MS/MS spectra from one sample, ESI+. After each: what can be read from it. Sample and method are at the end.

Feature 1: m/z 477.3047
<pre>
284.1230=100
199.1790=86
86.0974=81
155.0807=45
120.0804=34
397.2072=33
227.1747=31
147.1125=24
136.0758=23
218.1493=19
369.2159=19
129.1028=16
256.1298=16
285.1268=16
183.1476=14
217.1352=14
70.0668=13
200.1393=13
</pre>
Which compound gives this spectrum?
Likely formula C23H42N4O5 ([M+Na]+, ion C23H42N4NaO5+). Class: Polypeptides. Another ion of the same compound would help confirm this. (p = 0.91). Retention time: 224 s.
Fragment ions: m/z 155.0807 C7H11N2O2+ | m/z 200.1393 C9H18N3O2+ | m/z 218.1493 C9H20N3O3+ | m/z 227.1747 C12H23N2O2+ | m/z 284.1230 C12H18N3O5+ (C11H24NNa lost)

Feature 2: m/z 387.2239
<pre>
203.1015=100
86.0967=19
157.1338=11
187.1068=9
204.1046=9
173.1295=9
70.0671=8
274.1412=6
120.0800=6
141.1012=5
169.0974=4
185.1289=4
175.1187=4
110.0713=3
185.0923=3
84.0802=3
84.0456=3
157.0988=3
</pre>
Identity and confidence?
Likely formula C17H30N4O6 ([M+H]+, ion C17H31N4O6+). (p = 0.97). Retention time: 35 s.
Fragment ions: m/z 86.0967 C5H12N+ | m/z 141.1012 C7H13N2O+ | m/z 157.1338 C8H17N2O+ | m/z 169.0974 C8H13N2O2+ | m/z 187.1068 C8H15N2O3+ | m/z 203.1015 C8H15N2O4+ (C9H16N2O2 lost)
Candidates for C17H30N4O6 [M+H]+, with the chance of each: CC(C)CC(N)C(=O)NC(C)C(=O)N1CCCC1C(=O)NC(CO)C(=O)O (in silico): 7% | CCC(C)C(N)C(=O)NC(C)C(=O)N1CCCC1C(=O)NC(CO)C(=O)O (in silico): 5% | other: 88%

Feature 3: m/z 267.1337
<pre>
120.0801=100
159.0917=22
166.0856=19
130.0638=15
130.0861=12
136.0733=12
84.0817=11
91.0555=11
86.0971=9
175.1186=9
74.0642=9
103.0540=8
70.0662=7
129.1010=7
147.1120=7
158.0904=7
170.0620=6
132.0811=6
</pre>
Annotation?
Likely formula C13H18N2O4 ([M+H]+, ion C13H19N2O4+). Class: Carboxylic acids and derivatives. (p = 0.94). Retention time: 63 s.
Fragment ions: m/z 86.0971 C5H12N+ (C8H7NO4 lost) | m/z 103.0540 C8H7+ (C5H12N2O4 lost) | m/z 130.0861 C6H12NO2+ (C7H7NO2 lost) | m/z 132.0811 C9H10N+ (C4H9NO4 lost) | m/z 159.0917 C10H11N2+ (C3H8O4 lost) | m/z 166.0856 C9H12NO2+ (C4H7NO2 lost)
Candidates for C13H18N2O4 [M+H]+, with the chance of each: H-Thr-Phe-OH, CC(O)C(N)C(=O)NC(Cc1ccccc1)C(=O)O: 15% | other: 85%

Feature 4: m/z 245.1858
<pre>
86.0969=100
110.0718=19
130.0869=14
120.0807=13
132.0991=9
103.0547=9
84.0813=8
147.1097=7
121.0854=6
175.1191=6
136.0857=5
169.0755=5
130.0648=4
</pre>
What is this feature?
Likely formula C12H24N2O3 ([M+H]+, ion C12H25N2O3+). Class: Carboxylic acids and derivatives. (p = 0.95). Retention time: 162 s.
Fragment ions: m/z 84.0813 C5H10N+ (C7H15NO3 lost) | m/z 86.0969 C5H12N+ (C7H13NO3 lost) | m/z 103.0547 C8H7+ (C4H18N2O3 lost) | m/z 130.0869 C6H12NO2+ (C6H13NO lost)

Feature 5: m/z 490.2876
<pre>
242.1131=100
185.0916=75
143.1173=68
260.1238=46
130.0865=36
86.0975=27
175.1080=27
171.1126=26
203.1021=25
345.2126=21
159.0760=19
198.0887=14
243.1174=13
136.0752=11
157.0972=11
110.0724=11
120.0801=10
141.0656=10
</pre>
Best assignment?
Likely formula C21H39N5O8 ([M+H]+, ion C21H40N5O8+). Class: Polypeptides. (p = 0.95). Retention time: 160 s.
Fragment ions: m/z 130.0865 C6H12NO2+ | m/z 141.0656 C6H9N2O2+ | m/z 143.1173 C7H15N2O+ | m/z 157.0972 C7H13N2O2+ | m/z 159.0760 C6H11N2O3+ | m/z 171.1126 C8H15N2O2+ | m/z 185.0916 C8H13N2O3+ | m/z 203.1021 C8H15N2O4+ | m/z 242.1131 C10H16N3O4+ | m/z 260.1238 C10H18N3O5+ | m/z 345.2126 C15H29N4O5+ (C6H11NO3 lost)

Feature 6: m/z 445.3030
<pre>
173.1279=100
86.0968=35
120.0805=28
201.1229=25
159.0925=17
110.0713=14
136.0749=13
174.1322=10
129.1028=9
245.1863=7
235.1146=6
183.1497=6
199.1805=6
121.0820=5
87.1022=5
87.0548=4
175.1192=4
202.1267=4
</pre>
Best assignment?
Likely formula C21H40N4O6 ([M+H]+, ion C21H41N4O6+). (p = 0.94). Retention time: 230 s.
Fragment ions: m/z 86.0968 C5H12N+ | m/z 110.0713 C5H8N3+ | m/z 173.1279 C8H17N2O2+ | m/z 183.1497 C10H19N2O+ | m/z 199.1805 C11H23N2O+ | m/z 201.1229 C9H17N2O3+ | m/z 245.1863 C12H25N2O3+

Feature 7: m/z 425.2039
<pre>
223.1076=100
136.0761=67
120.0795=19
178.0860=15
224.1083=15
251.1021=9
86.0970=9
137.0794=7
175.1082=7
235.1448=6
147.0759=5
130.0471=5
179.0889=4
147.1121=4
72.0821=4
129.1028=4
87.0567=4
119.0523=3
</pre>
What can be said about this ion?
Likely formula C19H28N4O7 ([M+H]+, ion C19H29N4O7+). Class: Polypeptides. (p = 0.97). Retention time: 60 s.
Fragment ions: m/z 86.0970 C5H12N+ | m/z 147.0759 C5H11N2O3+ | m/z 178.0860 C10H12NO2+ | m/z 223.1076 C11H15N2O3+ | m/z 251.1021 C12H15N2O4+ (C7H14N2O3 lost)
Candidates for C19H28N4O7 [M+H]+, with the chance of each: CC(C)C(NC(=O)CNC(=O)C(Cc1ccc(O)cc1)NC(=O)C(N)CO)C(=O)O (in silico): 9% | CC(C)C(NC(=O)C(Cc1ccc(O)cc1)NC(=O)C(N)CO)C(=O)NCC(=O)O (in silico): 6% | other: 85%

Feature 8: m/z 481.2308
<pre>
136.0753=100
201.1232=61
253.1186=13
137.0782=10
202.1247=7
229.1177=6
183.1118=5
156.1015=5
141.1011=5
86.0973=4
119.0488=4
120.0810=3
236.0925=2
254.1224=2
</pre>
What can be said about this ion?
Ion formula C22H33N4O8+; adduct and structure open. Class: Polypeptides. (p = 0.97). Retention time: 157 s.
Fragment ions: m/z 141.1011 C7H13N2O+ | m/z 156.1015 C8H14NO2+ | m/z 183.1118 C9H15N2O2+ | m/z 201.1232 C9H17N2O3+ | m/z 229.1177 C10H17N2O4+ | m/z 253.1186 C12H17N2O4+

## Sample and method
Sample origin: Mus musculus
Mass spectrometer: impact
Method: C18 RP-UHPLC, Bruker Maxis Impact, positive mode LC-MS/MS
